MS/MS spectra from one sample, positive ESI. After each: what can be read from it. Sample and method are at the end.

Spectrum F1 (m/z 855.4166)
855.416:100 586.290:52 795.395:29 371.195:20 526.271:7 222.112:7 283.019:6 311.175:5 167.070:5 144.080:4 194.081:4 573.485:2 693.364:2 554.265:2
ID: Ion C47H59N4O11+, likely [M+H]+ of C47H58N4O11; structure open. RT 367 s.
Annotated peaks: 144.080 C10H10N+; 167.070 C9H11O3+; 194.081 C10H12NO3+; 222.112 C12H16NO3+; 283.019 C10H7N2O8+; 311.175 C19H23N2O2+; 371.195 C21H27N2O4+; 526.271 C32H36N3O4+; 554.265 C33H36N3O5+; 586.290 C34H40N3O6+; 795.395 C45H55N4O9+ (loss of C2H4O2); 855.416 precursor

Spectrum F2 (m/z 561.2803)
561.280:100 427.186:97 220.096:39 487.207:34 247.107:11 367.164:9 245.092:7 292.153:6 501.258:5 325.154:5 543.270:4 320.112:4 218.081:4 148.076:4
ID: Ion C29H41N2O9+, likely [M+H]+ of C29H40N2O9; structure open. RT 355 s.
Annotated peaks: 220.096 C12H14NO3+; 245.092 C13H13N2O3+; 247.107 C13H15N2O3+; 292.153 C16H22NO4+; 320.112 C16H18NO6+; 325.154 C19H21N2O3+; 367.164 C21H23N2O4+; 427.186 C23H27N2O6+; 487.207 C25H31N2O8+ (loss of C4H10O); 501.258 C27H37N2O7+ (loss of C2H4O2); 543.270 C29H39N2O8+ (loss of H2O); 561.280 precursor

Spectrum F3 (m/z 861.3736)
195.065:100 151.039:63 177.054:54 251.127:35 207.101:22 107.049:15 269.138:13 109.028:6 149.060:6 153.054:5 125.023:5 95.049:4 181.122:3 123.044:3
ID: Ion formula C40H61O20+; adduct and structure open. Another ion of the same compound would help confirm this. RT 342 s.
Annotated peaks: 107.049 C7H7O+; 109.028 C6H5O2+; 125.023 C6H5O3+; 149.060 C9H9O2+; 151.039 C8H7O3+; 153.054 C8H9O3+; 177.054 C10H9O3+; 195.065 C10H11O4+; 207.101 C12H15O3+; 251.127 C14H19O4+; 269.138 C14H21O5+

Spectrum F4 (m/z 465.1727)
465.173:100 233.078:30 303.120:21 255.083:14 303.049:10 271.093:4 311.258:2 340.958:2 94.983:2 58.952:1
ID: Ion C21H30NaO10+, likely [M+Na]+ of C21H30O10; structure open. RT 328 s.
Annotated peaks: 233.078 C11H14NaO4+; 255.083 C10H16NaO6+; 271.093 C14H16NaO4+; 303.120 C15H20NaO5+; 465.173 precursor

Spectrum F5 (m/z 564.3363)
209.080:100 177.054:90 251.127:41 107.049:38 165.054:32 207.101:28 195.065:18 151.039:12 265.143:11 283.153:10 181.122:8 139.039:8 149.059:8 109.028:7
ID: Ion C27H50NO11+, likely [M+NH4]+ of C27H46O11; structure open. RT 437 s.
Annotated peaks: 107.049 C7H7O+; 109.028 C6H5O2+; 139.039 C7H7O3+; 149.059 C9H9O2+; 151.039 C8H7O3+; 165.054 C9H9O3+; 177.054 C10H9O3+; 181.122 C11H17O2+; 195.065 C10H11O4+; 207.101 C12H15O3+; 209.080 C11H13O4+; 251.127 C14H19O4+; 265.143 C15H21O4+; 283.153 C15H23O5+
Ranked candidates for C27H46O11 [M+NH4]+: C=CC1C(OC2OC(CO)C(O)C(O)C2O)OC=C(C(=O)OC)C1CC(OCCCC)OCCCCCC (in silico): 0.13; not listed: 0.87

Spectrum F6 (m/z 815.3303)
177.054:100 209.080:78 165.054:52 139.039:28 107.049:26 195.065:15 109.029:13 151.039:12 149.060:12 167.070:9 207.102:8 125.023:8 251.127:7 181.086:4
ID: Ion formula C38H55O19+; adduct and structure open. RT 439 s.
Annotated peaks: 107.049 C7H7O+; 109.029 C6H5O2+; 125.023 C6H5O3+; 139.039 C7H7O3+; 149.060 C9H9O2+; 151.039 C8H7O3+; 165.054 C9H9O3+; 167.070 C9H11O3+; 177.054 C10H9O3+; 181.086 C10H13O3+; 195.065 C10H11O4+; 207.102 C12H15O3+; 209.080 C11H13O4+; 251.127 C14H19O4+

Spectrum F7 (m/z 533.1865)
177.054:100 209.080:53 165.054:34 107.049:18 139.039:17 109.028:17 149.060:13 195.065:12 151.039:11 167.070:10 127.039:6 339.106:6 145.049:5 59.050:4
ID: Ion formula C23H33O14+; adduct and structure open. RT 410 s.
Annotated peaks: 107.049 C7H7O+; 109.028 C6H5O2+; 127.039 C6H7O3+; 139.039 C7H7O3+; 145.049 C6H9O4+; 149.060 C9H9O2+; 151.039 C8H7O3+; 165.054 C9H9O3+; 167.070 C9H11O3+; 177.054 C10H9O3+; 195.065 C10H11O4+; 209.080 C11H13O4+; 339.106 C16H19O8+

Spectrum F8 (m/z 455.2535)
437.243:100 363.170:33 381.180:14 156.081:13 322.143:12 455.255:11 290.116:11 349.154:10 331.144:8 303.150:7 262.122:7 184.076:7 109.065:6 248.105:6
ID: Ion C26H35N2O5+, likely [M+H]+ of C26H34N2O5; structure open. RT 332 s.
Annotated peaks: 109.065 C7H9O+; 156.081 C11H10N+; 184.076 C12H10NO+; 262.122 C18H16NO+; 290.116 C16H18O5+•; 322.143 C20H20NO3+; 381.180 C22H25N2O4+ (loss of C4H10O); 437.243 C26H33N2O4+ (loss of H2O); 455.255 precursor

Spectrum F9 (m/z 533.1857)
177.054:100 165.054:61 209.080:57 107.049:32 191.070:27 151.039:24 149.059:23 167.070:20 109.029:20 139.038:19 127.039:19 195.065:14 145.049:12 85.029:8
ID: Ion formula C23H33O14+; adduct and structure open. RT 379 s.
Annotated peaks: 85.029 C4H5O2+; 107.049 C7H7O+; 109.029 C6H5O2+; 127.039 C6H7O3+; 139.038 C7H7O3+; 145.049 C6H9O4+; 149.059 C9H9O2+; 151.039 C8H7O3+; 165.054 C9H9O3+; 167.070 C9H11O3+; 177.054 C10H9O3+; 191.070 C11H11O3+; 195.065 C10H11O4+; 209.080 C11H13O4+

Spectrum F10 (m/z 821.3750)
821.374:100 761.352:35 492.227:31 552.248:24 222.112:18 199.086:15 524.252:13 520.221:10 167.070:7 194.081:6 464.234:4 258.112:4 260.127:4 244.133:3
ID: Ion C46H53N4O10+, likely [M+H]+ of C46H52N4O10; structure open. RT 344 s.
Annotated peaks: 167.070 C9H11O3+; 194.081 C10H12NO3+; 199.086 C12H11N2O+; 222.112 C12H16NO3+; 244.133 C15H18NO2+; 258.112 C15H16NO3+; 464.234 C30H30N3O2+; 492.227 C31H30N3O3+; 552.248 C33H34N3O5+; 761.352 C44H49N4O8+ (loss of C2H4O2); 821.374 precursor

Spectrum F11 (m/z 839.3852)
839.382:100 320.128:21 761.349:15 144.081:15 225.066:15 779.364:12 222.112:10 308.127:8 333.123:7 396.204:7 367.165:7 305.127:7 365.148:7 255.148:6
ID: Ion C46H55N4O11+, likely [M+H]+ of C46H54N4O11; structure open. RT 367 s.
Annotated peaks: 144.081 C10H10N+; 222.112 C12H16NO3+; 225.066 C13H9N2O2+; 255.148 C16H19N2O+; 305.127 C19H17N2O2+; 320.128 C20H18NO3+; 333.123 C20H17N2O3+; 367.165 C21H23N2O4+; 396.204 C20H30NO7+; 761.349 C41H51N3O11+•; 779.364 C44H51N4O9+ (loss of C2H4O2); 839.382 precursor

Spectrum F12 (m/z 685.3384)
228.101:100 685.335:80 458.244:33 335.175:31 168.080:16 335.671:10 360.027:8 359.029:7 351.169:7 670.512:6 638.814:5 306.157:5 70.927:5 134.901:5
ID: Ion formula C42H45N4O5+; adduct and structure open. RT 400 s.
Annotated peaks: 168.080 C12H10N+; 228.101 C14H14NO2+; 335.175 C21H23N2O2+; 351.169 C21H23N2O3+; 458.244 C28H32N3O3+; 685.335 precursor

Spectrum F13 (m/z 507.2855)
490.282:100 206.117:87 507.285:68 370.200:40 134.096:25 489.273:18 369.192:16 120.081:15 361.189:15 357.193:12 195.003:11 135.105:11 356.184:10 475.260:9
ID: Tentative composition C30H39N2O5+. RT 377 s.
Annotated peaks: 120.081 C8H10N+; 134.096 C9H12N+; 135.105 C9H13N+•; 206.117 C12H16NO2+; 356.184 C21H26NO4+; 357.193 C21H27NO4+•; 361.189 C20H27NO5+•; 369.192 C22H27NO4+•; 370.200 C22H28NO4+; 475.260 C29H35N2O4+ (loss of CH4O); 489.273 C30H37N2O4+ (loss of H2O); 490.282 C30H38N2O4+•; 507.285 precursor

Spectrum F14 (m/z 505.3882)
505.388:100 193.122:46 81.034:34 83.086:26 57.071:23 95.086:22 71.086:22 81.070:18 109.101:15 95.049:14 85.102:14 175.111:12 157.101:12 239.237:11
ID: Ion formula C31H53O5+; adduct and structure open. RT 435 s.
Annotated peaks: 57.071 C4H9+; 71.086 C5H11+; 81.034 C5H5O+; 81.070 C6H9+; 83.086 C6H11+; 85.102 C6H13+; 95.049 C6H7O+; 95.086 C7H11+; 109.101 C8H13+; 157.101 C12H13+; 193.122 C12H17O2+; 239.237 C16H31O+; 505.388 precursor

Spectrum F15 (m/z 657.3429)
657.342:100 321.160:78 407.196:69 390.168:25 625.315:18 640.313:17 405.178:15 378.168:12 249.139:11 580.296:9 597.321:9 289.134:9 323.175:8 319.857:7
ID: Ion C41H45N4O4+, likely [M+H]+ of C41H44N4O4; structure open. RT 424 s.
Annotated peaks: 249.139 C17H17N2+; 289.134 C19H17N2O+; 321.160 C20H21N2O2+; 323.175 C20H23N2O2+; 378.168 C21H22N4O3+•; 407.196 C24H27N2O4+; 580.296 C39H38N3O2+ (loss of C2H7NO2); 597.321 C39H41N4O2+ (loss of C2H4O2); 625.315 C40H41N4O3+ (loss of CH4O); 657.342 precursor

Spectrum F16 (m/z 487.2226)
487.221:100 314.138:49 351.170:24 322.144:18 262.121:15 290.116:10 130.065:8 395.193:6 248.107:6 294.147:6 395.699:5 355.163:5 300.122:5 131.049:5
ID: Ion formula C29H31N2O5+; adduct and structure open. RT 338 s.
Annotated peaks: 130.065 C9H8N+; 131.049 C9H7O+; 248.107 C17H14NO+; 262.121 C15H18O4+•; 290.116 C16H18O5+•; 294.147 C16H22O5+•; 314.138 C18H20NO4+; 322.144 C20H20NO3+; 351.170 C21H23N2O3+; 487.221 precursor

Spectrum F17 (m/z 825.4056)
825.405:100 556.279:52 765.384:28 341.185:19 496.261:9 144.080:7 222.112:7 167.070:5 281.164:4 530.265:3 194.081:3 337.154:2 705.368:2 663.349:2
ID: C46H56N4O10, [M+H]+: CCC(=O)CC1CN(C=O)CCc2c([nH]c3ccccc23)C(C(=O)OC)(c2cc3c(cc2OC)N(C)C2C(O)(C(=O)OC)C(OC(C)=O)C4(CC)C=CCN5CCC32C54)C1 or an isomer (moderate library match). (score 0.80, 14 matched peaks). RT 369 s.
Annotated peaks: 144.080 C10H10N+; 167.070 C9H11O3+; 194.081 C10H12NO3+; 222.112 C12H16NO3+; 281.164 C18H21N2O+; 337.154 C20H21N2O3+; 341.185 C20H25N2O3+; 496.261 C31H34N3O3+; 556.279 C33H38N3O5+; 705.368 C42H49N4O6+; 765.384 C44H53N4O8+ (loss of C2H4O2); 825.405 precursor

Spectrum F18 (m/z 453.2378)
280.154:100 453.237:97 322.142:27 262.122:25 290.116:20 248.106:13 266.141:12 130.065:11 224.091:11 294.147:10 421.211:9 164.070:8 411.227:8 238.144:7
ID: Ion C26H33N2O5+, likely [M+H]+ of C26H32N2O5; structure open. RT 415 s.
Annotated peaks: 130.065 C9H8N+; 164.070 C9H10NO2+; 224.091 C11H14NO4+; 238.144 C13H20NO3+; 248.106 C17H14NO+; 262.122 C18H16NO+; 266.141 C17H18N2O+•; 280.154 C15H22NO4+; 290.116 C16H18O5+•; 294.147 C16H22O5+•; 411.227 C24H31N2O4+ (loss of C2H2O); 421.211 C25H29N2O4+ (loss of CH4O); 453.237 precursor

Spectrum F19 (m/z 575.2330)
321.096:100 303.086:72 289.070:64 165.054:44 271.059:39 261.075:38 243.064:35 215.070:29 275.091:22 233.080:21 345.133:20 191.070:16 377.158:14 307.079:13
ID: Ion C26H39O14+, likely [M+H]+ of C26H38O14; structure open. RT 340 s.
Annotated peaks: 165.054 C9H9O3+; 191.070 C11H11O3+; 215.070 C13H11O3+; 243.064 C14H11O4+; 261.075 C14H13O5+; 271.059 C15H11O5+; 275.091 C15H15O5+; 289.070 C15H13O6+; 303.086 C16H15O6+; 321.096 C16H17O7+; 377.158 C20H25O7+

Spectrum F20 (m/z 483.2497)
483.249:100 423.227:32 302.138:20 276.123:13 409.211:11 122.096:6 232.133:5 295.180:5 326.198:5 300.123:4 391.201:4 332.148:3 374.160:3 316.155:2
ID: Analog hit: Vindoline | CCC12C=CCN3CCC4(c5ccc(OC)cc5N(C)C4C(O)(C(=O)OC)C1OC(C)=O)C32 | [M+H-H2O]+ | delta +44.0262 | +C2H4O. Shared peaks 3, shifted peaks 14. That gives C27H35N2O6+. The scaffold is a hypothesis. RT 340 s.
Annotated peaks: 122.096 C8H12N+; 232.133 C14H18NO2+; 276.123 C15H18NO4+; 295.180 C19H23N2O+; 300.123 C17H18NO4+; 302.138 C17H20NO4+; 316.155 C18H22NO4+; 326.198 C20H26N2O2+•; 374.160 C20H24NO6+; 391.201 C24H27N2O3+ (loss of C3H8O3); 409.211 C24H29N2O4+ (loss of C3H6O2); 423.227 C25H31N2O4+ (loss of C2H4O2); 483.249 precursor

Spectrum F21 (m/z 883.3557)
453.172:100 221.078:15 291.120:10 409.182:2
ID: Ion formula C40H60NaO20+; adduct and structure open. RT 341 s.
Annotated peaks: 221.078 C10H14NaO4+; 291.120 C14H20NaO5+

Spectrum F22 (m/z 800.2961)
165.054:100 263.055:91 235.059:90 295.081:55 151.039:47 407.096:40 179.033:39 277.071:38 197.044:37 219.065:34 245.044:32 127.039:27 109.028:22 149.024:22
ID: Ion C36H50NO19+, likely [M+NH4]+ of C36H46O19; structure open. RT 328 s.
Annotated peaks: 109.028 C6H5O2+; 127.039 C6H7O3+; 149.024 C8H5O3+; 151.039 C8H7O3+; 165.054 C9H9O3+; 179.033 C9H7O4+; 197.044 C9H9O5+; 219.065 C12H11O4+; 235.059 C12H11O5+; 245.044 C13H9O5+; 263.055 C13H11O6+; 277.071 C14H13O6+; 295.081 C14H15O7+; 407.096 C19H19O10+

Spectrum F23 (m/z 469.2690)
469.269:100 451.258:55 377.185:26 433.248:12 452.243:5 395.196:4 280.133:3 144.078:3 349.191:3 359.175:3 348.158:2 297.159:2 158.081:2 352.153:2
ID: Ion C27H37N2O5+, likely [M+H]+ of C27H36N2O5; structure open. RT 359 s.
Annotated peaks: 280.133 C18H18NO2+; 349.191 C22H25N2O2+; 395.196 C23H27N2O4+ (loss of C4H10O); 433.248 C27H33N2O3+ (loss of 2 H2O); 451.258 C27H35N2O4+ (loss of H2O); 452.243 C27H34NO5+ (loss of NH3); 469.269 precursor

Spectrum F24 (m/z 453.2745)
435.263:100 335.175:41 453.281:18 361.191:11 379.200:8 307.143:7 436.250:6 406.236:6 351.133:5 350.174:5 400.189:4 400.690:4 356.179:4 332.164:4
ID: Tentative composition C27H37N2O4+. RT 363 s.
Annotated peaks: 307.143 C19H19N2O2+; 335.175 C21H23N2O2+; 350.174 C22H24NO3+; 379.200 C23H27N2O3+ (loss of C4H10O); 406.236 C26H32NO3+ (loss of CH5NO); 435.263 C27H35N2O3+ (loss of H2O); 436.250 C27H34NO4+ (loss of NH3)

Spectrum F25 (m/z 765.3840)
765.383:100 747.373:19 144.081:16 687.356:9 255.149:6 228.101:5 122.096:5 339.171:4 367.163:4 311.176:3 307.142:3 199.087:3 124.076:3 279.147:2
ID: Ion C44H53N4O8+, likely [M+H]+ of C44H52N4O8; structure open. RT 392 s.
Annotated peaks: 122.096 C8H12N+; 124.076 C7H10NO+; 144.081 C10H10N+; 199.087 C12H11N2O+; 228.101 C12H12N4O+•; 255.149 C16H19N2O+; 279.147 C15H21NO4+•; 311.176 C19H23N2O2+; 339.171 C20H23N2O3+; 687.356 C42H47N4O5+ (loss of C2H6O3); 747.373 C44H51N4O7+ (loss of H2O); 765.383 precursor
Ranked candidates for C44H52N4O8 [M+H]+: CCC1=CN(C=O)CCc2c([nH]c3ccccc23)C(C(=O)OC)(c2cc3c(cc2OC)N(C)C2C(O)(C(=O)OC)CC4(CC)C=CCN5CCC32C54)CC(=O)C1 (in silico): 0.09; CCC12C=CCN3CCC4(c5cc(C6(C(=O)OC)CC7C=C(C)CN(Cc8c6[nH]c6ccccc86)C7)c(OC)cc5N(C)C4C(O)(C(=O)OC)C1OC(C)=O)C32: 0.05; not listed: 0.86

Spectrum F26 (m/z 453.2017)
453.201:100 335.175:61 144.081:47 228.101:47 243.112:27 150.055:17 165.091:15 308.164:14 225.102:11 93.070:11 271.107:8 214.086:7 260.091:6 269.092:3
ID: Ion C25H29N2O6+, likely [M+H]+ of C25H28N2O6; structure open. RT 330 s.
Annotated peaks: 93.070 C7H9+; 144.081 C10H10N+; 150.055 C8H8NO2+; 165.091 C10H13O2+; 214.086 C13H12NO2+; 225.102 C14H13N2O+; 228.101 C14H14NO2+; 243.112 C14H15N2O2+; 260.091 C14H14NO4+; 269.092 C15H13N2O3+; 271.107 C15H15N2O3+; 308.164 C20H22NO2+; 335.175 C21H23N2O2+; 453.201 precursor

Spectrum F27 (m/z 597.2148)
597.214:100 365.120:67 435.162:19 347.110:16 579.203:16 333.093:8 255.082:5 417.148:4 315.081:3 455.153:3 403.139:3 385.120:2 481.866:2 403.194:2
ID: Ion C26H38NaO14+, likely [M+Na]+ of C26H38O14; structure open. RT 340 s.
Annotated peaks: 347.110 C16H20NaO7+; 365.120 C16H22NaO8+; 435.162 C20H28NaO9+; 579.203 C26H36NaO13+ (loss of H2O); 597.214 precursor

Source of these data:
Organism or sample type: Catharanthus roseus
MS platform: Orbitrap Fusion
Sample: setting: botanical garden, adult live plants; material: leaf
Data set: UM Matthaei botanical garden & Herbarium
